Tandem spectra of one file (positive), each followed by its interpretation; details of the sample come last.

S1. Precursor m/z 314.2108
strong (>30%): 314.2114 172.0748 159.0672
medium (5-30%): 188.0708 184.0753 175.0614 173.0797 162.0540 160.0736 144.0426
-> Level 3: related to the [M+H]+ ion of a known compound, CCCCCC=CCc1c(C)c(O)c2ccccc2[n+]1[O-], with +C2H4 (+28.0313 Da). 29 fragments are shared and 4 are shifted. Formula C20H27NO2, [M+H]+. The scaffold is a hypothesis. Retention time: 6.4 min.

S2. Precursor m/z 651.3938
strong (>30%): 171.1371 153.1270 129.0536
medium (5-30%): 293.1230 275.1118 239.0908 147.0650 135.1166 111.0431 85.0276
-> Likely formula C32H58O13 ([M+H]+, ion C32H59O13+). Retention time: 6.7 min.
Ranked candidates for C32H58O13 [M+H]+: Rha-Rha-C10-C10, CCCCCCCC(CC(=O)O)OC(=O)CC(CCCCCCC)OC1OC(C)C(O)C(O)C1OC1OC(C)C(O)C(O)C1O: 49%; CCCCCCCC(CC(=O)O)OC(=O)CC(CCCCCCC)OC1OC(C)C(O)C(OC2OC(C)C(O)C(O)C2O)C1O: 8%; not listed: 43%

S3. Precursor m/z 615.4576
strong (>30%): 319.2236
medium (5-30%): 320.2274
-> Composition C36H64NaO6+; not identified further. Retention time: 6.8 min.

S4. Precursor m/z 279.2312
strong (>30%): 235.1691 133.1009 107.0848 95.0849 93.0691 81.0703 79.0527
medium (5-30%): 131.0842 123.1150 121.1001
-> Composition C18H31O2+; not identified further. Retention time: 6.8 min.

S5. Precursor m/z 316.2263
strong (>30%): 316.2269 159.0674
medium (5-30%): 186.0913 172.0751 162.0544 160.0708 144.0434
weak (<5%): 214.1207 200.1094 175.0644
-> Likely formula C20H29NO2 ([M+H]+, ion C20H30NO2+). Retention time: 6.9 min.
Ranked candidates for C20H29NO2 [M+H]+: CCCCCCCCCCCc1cc(O)c2ccccc2[n+]1[O-] (in silico): 13%; not listed: 87%

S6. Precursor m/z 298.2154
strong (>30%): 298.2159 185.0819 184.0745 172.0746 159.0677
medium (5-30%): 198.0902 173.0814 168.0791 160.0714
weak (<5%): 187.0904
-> Ion C20H28NO+; neutral C20H27NO, RDBE 8; structure open. Retention time: 6.9 min.

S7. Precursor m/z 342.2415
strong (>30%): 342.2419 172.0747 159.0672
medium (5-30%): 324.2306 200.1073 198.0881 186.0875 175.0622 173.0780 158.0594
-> Likely formula C22H31NO2 ([M+H]+, ion C22H32NO2+). Retention time: 7.1 min.

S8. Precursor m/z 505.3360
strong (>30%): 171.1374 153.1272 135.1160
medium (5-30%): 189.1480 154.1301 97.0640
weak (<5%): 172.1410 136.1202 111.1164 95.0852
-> Putatively Rha-C10-C10 (C26H48O9, [M+H]+): CCCCCCCC(CC(=O)O)OC(=O)CC(CCCCCCC)OC1OC(C)C(O)C(O)C1O No standard was run, so an isomer is possible. Retention time: 7.3 min.

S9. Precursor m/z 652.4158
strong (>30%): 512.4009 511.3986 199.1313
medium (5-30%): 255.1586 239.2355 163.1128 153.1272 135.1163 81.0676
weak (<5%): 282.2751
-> Composition C32H63NO10P+; not identified further. Retention time: 7.6 min.

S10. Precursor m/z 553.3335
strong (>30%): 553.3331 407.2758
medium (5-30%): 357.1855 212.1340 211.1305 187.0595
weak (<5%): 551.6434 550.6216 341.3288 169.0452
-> Likely formula C28H50O9 ([M+Na]+, ion C28H50NaO9+). Retention time: 7.8 min.
Ranked candidates for C28H50O9 [M+Na]+: CCCCCCC=CCC(CC(=O)OC(CCCCCCC)CC(=O)O)OC1OC(C)C(O)C(O)C1O: 12%; CCCCCCCC=CC(CC(=O)O)OC(=O)CC(CCCCCCC)OC1OC(C)C(O)C(O)C1O (in silico): 11%; not listed: 77%

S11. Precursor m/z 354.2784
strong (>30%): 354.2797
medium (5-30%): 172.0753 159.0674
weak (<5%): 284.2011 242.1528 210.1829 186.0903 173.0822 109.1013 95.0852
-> Likely formula C24H35NO ([M+H]+, ion C24H36NO+). Retention time: 8.1 min.
Ranked candidates for C24H35NO [M+H]+: CCCCCCCCC=CCCCCCc1cc(=O)c2ccccc2[nH]1 (in silico): 12%; not listed: 88%

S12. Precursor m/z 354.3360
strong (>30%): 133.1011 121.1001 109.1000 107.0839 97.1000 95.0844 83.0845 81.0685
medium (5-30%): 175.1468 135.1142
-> Likely formula C22H43NO2 ([M+H]+, ion C22H44NO2+). Retention time: 8.8 min.

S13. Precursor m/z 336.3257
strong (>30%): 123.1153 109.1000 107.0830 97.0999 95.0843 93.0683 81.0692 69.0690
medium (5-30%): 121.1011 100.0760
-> Likely formula C22H41NO ([M+H]+, ion C22H42NO+). Retention time: 9.6 min.

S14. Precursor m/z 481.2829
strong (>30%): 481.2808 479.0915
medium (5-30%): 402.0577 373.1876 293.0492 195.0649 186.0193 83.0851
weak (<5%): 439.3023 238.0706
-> No confident match or formula. Retention time: 10.2 min.

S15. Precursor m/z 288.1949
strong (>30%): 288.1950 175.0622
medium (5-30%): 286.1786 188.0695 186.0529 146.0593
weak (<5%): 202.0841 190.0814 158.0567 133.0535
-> Composition C18H26NO2+; not identified further. Retention time: 10.7 min.

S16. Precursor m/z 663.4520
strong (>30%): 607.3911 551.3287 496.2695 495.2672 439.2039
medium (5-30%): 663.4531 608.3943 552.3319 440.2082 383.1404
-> Neutral formula C42H63O4P ([M+H]+); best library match Tris(2,4-di-tert-butylphenyl)phosphate, SMILES CC(C)(C)c1ccc(OP(=O)(Oc2ccc(C(C)(C)C)cc2C(C)(C)C)Oc2ccc(C(C)(C)C)cc2C(C)(C)C)c(C(C)(C)C)c1. Retention time: 11.0 min.

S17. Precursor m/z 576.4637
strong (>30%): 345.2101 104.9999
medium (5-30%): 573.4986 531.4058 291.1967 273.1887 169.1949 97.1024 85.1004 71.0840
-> Likely formula C32H62O5S ([M+NH4]+, ion C32H66NO5S+). Retention time: 11.2 min.

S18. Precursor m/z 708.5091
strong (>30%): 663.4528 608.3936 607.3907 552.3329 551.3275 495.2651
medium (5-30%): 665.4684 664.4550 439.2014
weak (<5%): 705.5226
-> No confident match or formula. Retention time: 11.3 min.

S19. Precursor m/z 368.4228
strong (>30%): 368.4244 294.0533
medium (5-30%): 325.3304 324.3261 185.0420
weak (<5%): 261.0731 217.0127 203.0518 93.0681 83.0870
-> Unknown. Retention time: 12.6 min.

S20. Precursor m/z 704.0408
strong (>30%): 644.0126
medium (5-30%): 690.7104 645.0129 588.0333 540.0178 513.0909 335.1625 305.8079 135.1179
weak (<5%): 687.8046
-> C19H22ClF3N3O20+ fits the precursor and fragments; [M+H]+ of C19H21ClF3N3O20. Structure not assigned. Retention time: 14.8 min.

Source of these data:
Sample origin: Pseudomonas aeruginosa
Mass spectrometer: impact
Preparation in this study: Cultures extracted with 1:1 ethyl acetate/methanol, dried, resuspended in methanol with glycocholic acid, diluted 10-fold. Bruker Maxis II qTOF, Agilent UPLC, Kinetex C18, 9 min water-acetonitrile gradient with 0.1% formic acid, positive mode data-dependent MS/MS.
Sample metadata: medium: SCFM1; time: 72 h; strain: PAO1
Data set: Porcine Gastric Mucin Impacts Pseudomonas aeruginosa Chemotype
Accession: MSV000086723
